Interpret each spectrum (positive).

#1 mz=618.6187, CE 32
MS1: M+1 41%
56.0495 -- 1;
57.0700 -- 1;
66.0704 -- 1;
81.0697 -- 1;
82.0650 -- 5 [C5H8N+];
93.0698 -- 1;
95.0852 -- 1;
135.1171 -- 1;
252.2683 -- 9 [C17H34N+];
264.2683 -- 100 [C18H34N+];
282.2787 -- 11 [C18H36NO+];
354.3733 -- 2;
600.6111 -- 3;
618.6263 -- 6 [C41H80NO2+ precursor]
What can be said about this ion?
[M+H-H2O]+ of Cer 18:1;O2/23:0, C41H81NO3 (rule-based lipid annotation). Eluted at 18.4 min.

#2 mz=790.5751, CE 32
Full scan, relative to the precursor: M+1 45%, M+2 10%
60.0811 -- 2;
86.0965 -- 11 [C5H12N+];
104.1071 -- 1;
125.0000 -- 7 [C2H6O4P+];
184.0735 -- 100 [C5H15NO4P+];
790.5757 -- 1 [C46H81NO7P+ precursor]
Which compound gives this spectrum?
Lipid: PC O-38:7 (C46H80NO7P, [M+H]+). Eluted at 18.3 min.

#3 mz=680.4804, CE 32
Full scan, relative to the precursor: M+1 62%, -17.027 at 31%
149.9718 -- 8;
186.0097 -- 10;
189.0045 -- 8;
190.0036 -- 13;
338.1690 -- 9;
340.1811 -- 100 [C18H29O4P+•];
341.3038 -- 12;
342.1955 -- 8;
342.3060 -- 8;
358.1884 -- 10;
360.2076 -- 13;
372.2070 -- 8;
416.2326 -- 22;
680.4902 -- 19
What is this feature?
The ion is C42H67NO4P+. Another ion of the same compound would help confirm this. Confidence 0.91. Eluted at 18.3 min.

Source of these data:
Acquired on: Thermo Q Exactive HF-X Orbitrap
Run details: run type: pooled QC; chromatography: Reversed phase; Acquity UPLC HSS T3 C18 (100 x 2.1mm, 1.8um); material: Seminal plasma
Data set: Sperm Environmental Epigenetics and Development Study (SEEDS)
